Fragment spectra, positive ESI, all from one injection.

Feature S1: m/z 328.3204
vs, >50% at m/z 310.309 [C20H40NO+ (loss of H2O)].
s, 20-50% at m/z 311.313.
m, 5-20% at m/z 55.055 [C4H7+]; 56.050 [C3H6N+]; 57.070 [C4H9+]; 67.055 [C5H7+]; 69.070 [C5H9+]; 79.054 [C6H7+]; 81.070 [C6H9+]; 83.086 [C6H11+]; 93.070 [C7H9+]; 95.085 [C7H11+]; 97.101 [C7H13+]; 107.085 [C8H11+]; 109.101 [C8H13+]; 121.101 [C9H13+]; 125.096 [C8H13O+]; 280.299 [C19H38N+ (loss of CH4O2)]; 292.299 [C20H38N+ (loss of 2 H2O)].
w, <5% at m/z 71.086 [C5H11+]; 133.101 [C10H13+]; 135.117 [C10H15+]; 293.211.
Interpretation: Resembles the [M+H]+ spectrum of SPB 17:1;O2 (m/z 286.2741); the precursor differs by +C3H6. 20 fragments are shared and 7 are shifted. Ion C20H42NO2+, neutral C20H41NO2. The scaffold is a hypothesis. RT = 313 s

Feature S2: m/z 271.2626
vs, >50% at m/z 271.263 [C17H35O2+ precursor].
s, 20-50% at m/z 57.070 [C4H9+]; 69.070 [C5H9+]; 71.086 [C5H11+]; 103.075 [C5H11O2+]; 165.008; 174.009.
m, 5-20% at m/z 55.055 [C4H7+]; 81.071 [C6H9+]; 83.086 [C6H11+]; 85.101 [C6H13+]; 89.061; 93.071 [C7H9+]; 95.087 [C7H11+]; 97.066; 97.101 [C7H13+]; 111.082; 117.092; 121.102; 135.119; 146.998; 254.252.
w, <5% at m/z 59.050 [C3H7O+]; 67.055 [C5H7+]; 71.050 [C4H7O+]; 73.066 [C4H9O+]; 79.055 [C6H7+]; 101.060 [C5H9O2+]; 105.071; 107.086 [C8H11+]; 111.118 [C8H15+]; 125.097; 131.108; 145.124; 149.134; 255.214.
Interpretation: Likely formula C17H34O2 ([M+H]+, ion C17H35O2+). Likely class: Fatty Acyls. RT = 369 s.
Ranked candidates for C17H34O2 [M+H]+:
  Methyl hexadecanoate, CCCCCCCCCCCCCCCC(=O)OC, p=0.37
  not listed, p=0.63

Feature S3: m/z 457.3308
vs, >50% at m/z 149.096 [C10H13O+].
s, 20-50% at m/z 81.070 [C6H9+]; 95.085 [C7H11+]; 107.085 [C8H11+]; 109.101 [C8H13+]; 119.086 [C9H11+]; 121.103; 133.101 [C10H13+]; 135.119; 161.132 [C12H17+]; 165.091; 175.148 [C13H19+]; 187.149 [C14H19+]; 411.326.
m, 5-20% at m/z 55.055 [C4H7+]; 69.070 [C5H9+]; 93.071 [C7H9+]; 123.118; 145.101 [C11H13+]; 147.117 [C11H15+]; 149.134; 159.117 [C12H15+]; 171.117 [C13H15+]; 173.133 [C13H17+]; 177.166; 185.133; 189.164 [C14H21+]; 193.159; 199.149 [C15H19+]; 201.164 [C15H21+]; 203.107; 217.162; 393.316; 439.329; 447.350; 457.335 [C29H45O4+ precursor].
Interpretation: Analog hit: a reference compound | CC(=CCCC(C)C1CCC2(C)C3=CCC4C(C)(C)C(=O)CCC4(C)C3CCC12C)C(=O)O | [M+H]+ | delta +1.9793 | +O -CH2. (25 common, 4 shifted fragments) Ion C29H45O4+, neutral C29H44O4. The link is tentative. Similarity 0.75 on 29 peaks. RT = 312 s

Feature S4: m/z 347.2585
vs, >50% at m/z 67.055 [C5H7+]; 81.070 [C6H9+]; 93.070 [C7H9+]; 95.085 [C7H11+]; 107.086 [C8H11+]; 121.101 [C9H13+]; 123.080 [C8H11O+]; 131.086 [C10H11+]; 133.101 [C10H13+]; 145.101 [C11H13+]; 179.143 [C12H19O+].
s, 20-50% at m/z 57.034 [C3H5O+]; 69.034 [C4H5O+]; 69.070 [C5H9+]; 79.054 [C6H7+]; 83.086 [C6H11+]; 85.065 [C5H9O+]; 91.054 [C7H7+]; 97.065 [C6H9O+]; 105.070 [C8H9+]; 109.065 [C7H9O+]; 109.101 [C8H13+]; 117.070 [C9H9+]; 119.086 [C9H11+]; 135.117 [C10H15+]; 147.117 [C11H15+]; 149.132 [C11H17+]; 157.101 [C12H13+]; 159.117 [C12H15+]; 161.132 [C12H17+]; 171.117 [C13H15+]; 173.133 [C13H17+]; 185.133 [C14H17+]; 293.216; 329.253.
m, 5-20% at m/z 143.086 [C11H11+].
Interpretation: Ion formula C22H35O3+; adduct and structure open. RT = 330 s

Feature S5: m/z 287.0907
vs, >50% at m/z 147.044 [C9H7O2+]; 167.034 [C8H7O4+]; 287.091 [C16H15O5+ precursor].
m, 5-20% at m/z 81.070 [C6H9+]; 95.085; 148.048; 168.037.
w, <5% at m/z 56.966; 67.055 [C5H7+]; 93.071 [C7H9+]; 107.087; 109.102; 119.051; 121.103; 133.103; 135.118; 163.150; 185.047.
Interpretation: Ion formula C16H15O5+; adduct and structure open. May be an in-source fragment. RT = 269 s

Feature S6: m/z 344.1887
vs, >50% at m/z 222.185 [C14H24NO+]; 239.146 [C14H23OS+]; 344.189 [C17H30NO4S+ precursor].
s, 20-50% at m/z 71.086 [C5H11+]; 81.070 [C6H9+]; 88.039 [C3H6NO2+]; 95.085 [C7H11+]; 121.101 [C9H13+]; 135.117 [C10H15+]; 147.117 [C11H15+]; 155.143 [C10H19O+]; 223.172; 240.195 [C14H26NO2+].
m, 5-20% at m/z 57.070 [C4H9+]; 67.054 [C5H7+]; 69.070 [C5H9+]; 85.101 [C6H13+]; 93.070 [C7H9+]; 96.044 [C5H6NO+]; 105.071; 107.085 [C8H11+]; 109.101 [C8H13+]; 119.086 [C9H11+]; 122.027 [C3H8NO2S+]; 133.101 [C10H13+]; 139.023; 149.133 [C11H17+]; 161.133 [C12H17+]; 163.148 [C12H19+]; 175.148 [C13H19+]; 177.128 [C12H17O+]; 219.138 [C14H19O2+]; 223.192; 240.149; 258.152 [C13H24NO2S+ (loss of C4H6O2)]; 280.172 [C16H26NOS+ (loss of CH2O2 + H2O)].
Interpretation: Likely formula C17H29NO4S ([M+H]+, ion C17H30NO4S+). RT = 253 s

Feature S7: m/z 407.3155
vs, >50% at m/z 57.070 [C4H9+]; 69.070 [C5H9+]; 71.086 [C5H11+]; 83.086 [C6H11+]; 97.101 [C7H13+]; 111.117 [C8H15+].
s, 20-50% at m/z 55.055 [C4H7+]; 81.070 [C6H9+]; 85.101 [C6H13+]; 95.086 [C7H11+]; 109.101 [C8H13+]; 121.101 [C9H13+]; 149.096 [C10H13O+]; 151.075 [C9H11O2+]; 163.075 [C10H11O2+]; 165.091 [C10H13O2+]; 177.094; 231.138; 245.153; 355.263 [C24H35O2+ (loss of CH8O2)].
m, 5-20% at m/z 107.087; 119.086 [C9H11+]; 123.118; 125.133 [C9H17+]; 149.062; 179.107 [C11H15O2+]; 181.086 [C10H13O3+]; 189.091 [C12H13O2+]; 191.107 [C12H15O2+]; 203.107 [C13H15O2+]; 217.122 [C14H17O2+]; 227.142; 259.169; 337.252 [C24H33O+ (loss of CH10O3)]; 371.295 [C25H39O2+ (loss of 2 H2O)]; 373.274 [C24H37O3+ (loss of CH6O)].
Interpretation: Tentative composition C25H43O4+. RT = 322 s

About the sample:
Source: Mus musculus
MS platform: Q-Exactive
Preparation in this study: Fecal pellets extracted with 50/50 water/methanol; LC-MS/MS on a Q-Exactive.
Material: feces
Medium: high-fat diet
Latitude and longitude as deposited: 32.84 N, 117.26 W
Treatment: intermittent hypoxia (IHH)
Time: collection 4
Cage: 10
Extract: 50/50 water/methanol
Setting: In chamber
Dose: 4 weeks
Genotype: LDLR knockout
Data set: Mouse Fecal Metabolites
